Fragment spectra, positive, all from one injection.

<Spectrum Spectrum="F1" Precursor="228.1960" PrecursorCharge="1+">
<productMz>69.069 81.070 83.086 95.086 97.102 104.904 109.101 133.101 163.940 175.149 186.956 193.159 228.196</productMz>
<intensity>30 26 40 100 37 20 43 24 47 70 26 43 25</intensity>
<assignment>"C5H9+" "C6H9+" "C6H11+" "C7H11+" "C7H13+" "" "C8H13+" "C10H13+" "" "C13H19+" "" "C13H21O+" "C13H26NO2+ precursor"</assignment>
</Spectrum>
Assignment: Composition C13H26NO2+; not identified further. It comes off at 1474 s. Energy setting: 30.

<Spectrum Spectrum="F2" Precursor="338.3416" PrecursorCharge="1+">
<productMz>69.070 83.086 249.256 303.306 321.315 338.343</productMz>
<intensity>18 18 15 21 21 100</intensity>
<assignment>"C5H9+" "C6H11+" "" "" "C22H41O+" "C22H44NO+ precursor"</assignment>
</Spectrum>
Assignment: Composition C22H44NO+; not identified further. It comes off at 1475 s. Energy setting: 30.

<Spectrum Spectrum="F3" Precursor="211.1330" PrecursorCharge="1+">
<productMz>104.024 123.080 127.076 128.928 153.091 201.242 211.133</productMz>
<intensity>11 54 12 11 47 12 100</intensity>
<assignment>"" "C8H11O+" "C7H11O2+" "" "C9H13O2+" "" "C12H19O3+ precursor"</assignment>
</Spectrum>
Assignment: Composition C12H19O3+; not identified further. It comes off at 1476 s. Energy setting: 30.

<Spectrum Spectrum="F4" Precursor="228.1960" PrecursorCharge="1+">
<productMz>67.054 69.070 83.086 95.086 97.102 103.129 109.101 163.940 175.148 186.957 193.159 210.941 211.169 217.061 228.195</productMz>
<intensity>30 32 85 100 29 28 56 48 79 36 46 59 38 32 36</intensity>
<assignment>"C5H7+" "C5H9+" "C6H11+" "C7H11+" "C7H13+" "" "C8H13+" "" "C13H19+" "" "C13H21O+" "" "C13H23O2+" "" "C13H26NO2+ precursor"</assignment>
</Spectrum>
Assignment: Composition C13H26NO2+; not identified further. It comes off at 1479 s. Energy setting: 30.

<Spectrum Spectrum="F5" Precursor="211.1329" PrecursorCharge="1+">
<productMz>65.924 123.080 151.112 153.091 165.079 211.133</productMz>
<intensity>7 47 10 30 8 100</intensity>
<assignment>"" "C8H11O+" "C10H15O+" "C9H13O2+" "" "C12H19O3+ precursor"</assignment>
</Spectrum>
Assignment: Composition C12H19O3+; not identified further. It comes off at 1481 s. Energy setting: 30.
Ranked candidates for C12H18O3 [M+H]+: CCC1C2=C(CCCC2=O)OC(O)C1C, p=0.13; 3-[(4R)-4-methyl-6-oxocyclohexen-1-yl]propyl acetate, CC(=O)OCCCC1=CCC(C)CC1=O, p=0.07; (5,5-dimethyl-2-oxocyclohex-3-en-1-yl) butanoate, CCCC(=O)OC1CC(C)(C)C=CC1=O, p=0.05; not listed, p=0.75

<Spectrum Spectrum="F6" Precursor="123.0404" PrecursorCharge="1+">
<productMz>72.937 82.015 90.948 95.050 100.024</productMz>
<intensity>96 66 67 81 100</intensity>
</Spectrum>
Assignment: Unassigned. It comes off at 1484 s. Energy setting: 30.

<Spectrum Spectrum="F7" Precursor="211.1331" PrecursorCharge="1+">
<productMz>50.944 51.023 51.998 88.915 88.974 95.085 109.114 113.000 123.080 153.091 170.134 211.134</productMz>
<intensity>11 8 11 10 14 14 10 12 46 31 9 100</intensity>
<assignment>"" "C4H3+" "" "" "" "C7H11+" "" "" "C8H11O+" "C9H13O2+" "" "C12H19O3+ precursor"</assignment>
</Spectrum>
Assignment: Composition C12H19O3+; not identified further. It comes off at 1485 s. Energy setting: 30.

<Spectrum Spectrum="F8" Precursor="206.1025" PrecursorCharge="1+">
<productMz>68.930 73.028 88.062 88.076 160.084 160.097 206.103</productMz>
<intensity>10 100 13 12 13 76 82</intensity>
<assignment>"" "C3H5O2+" "" "C4H10NO+" "" "C7H14NO3+" "C8H16NO5+ precursor"</assignment>
</Spectrum>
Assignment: C8H16NO5+; most likely C8H15NO5 as [M+H]+. No structure assigned. Class: Carboxylic acids and derivatives. It comes off at 1488 s. Energy setting: 30.
Ranked candidates for C8H15NO5 [M+H]+: O=COCCN(CCO)CCOC=O (in silico), p=0.12; not listed, p=0.88

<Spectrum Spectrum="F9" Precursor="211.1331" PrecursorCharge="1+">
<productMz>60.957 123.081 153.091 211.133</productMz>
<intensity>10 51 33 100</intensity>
<assignment>"" "C8H11O+" "C9H13O2+" "C12H19O3+ precursor"</assignment>
</Spectrum>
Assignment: Composition C12H19O3+; not identified further. It comes off at 1490 s. Energy setting: 30.
Ranked candidates for C12H18O3 [M+H]+: C=CCOCC1C2CCC3(OCCO3)C21, p=0.06; 1-(2,2-dimethyl-1,3-dioxolan-4-yl)hept-2-yn-1-one, CCCCC#CC(=O)C1COC(C)(C)O1, p=0.05; not listed, p=0.89

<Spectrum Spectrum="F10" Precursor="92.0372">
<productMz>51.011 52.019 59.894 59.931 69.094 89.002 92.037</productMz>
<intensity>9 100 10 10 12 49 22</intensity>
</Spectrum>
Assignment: No annotation. It comes off at 1492 s. Energy setting: 30.

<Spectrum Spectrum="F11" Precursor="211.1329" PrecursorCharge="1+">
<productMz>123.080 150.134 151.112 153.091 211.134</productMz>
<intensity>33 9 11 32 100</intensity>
<assignment>"C8H11O+" "" "C10H15O+" "C9H13O2+" "C12H19O3+ precursor"</assignment>
</Spectrum>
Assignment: Composition C12H19O3+; not identified further. It comes off at 1494 s. Energy setting: 30.
Ranked candidates for C12H18O3 [M+H]+: CCC1C2=C(CCCC2=O)OC(O)C1C, p=0.14; 5,5-dimethyl-2-(3-oxobutyl)cyclohexane-1,3-dione, CC(=O)CCC1C(=O)CC(C)(C)CC1=O, p=0.06; C=C(C)C#CC1(OC)COC(C)(C)OC1, p=0.04; not listed, p=0.76

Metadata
Acquired on: Thermo Q Exactive Orbitrap
Run type: pooled QC
This injection: material: Feces; chromatography: Reversed phase; Thermo Hypersil GOLD aQ (100 x 2.1mm,1.9um)
Title: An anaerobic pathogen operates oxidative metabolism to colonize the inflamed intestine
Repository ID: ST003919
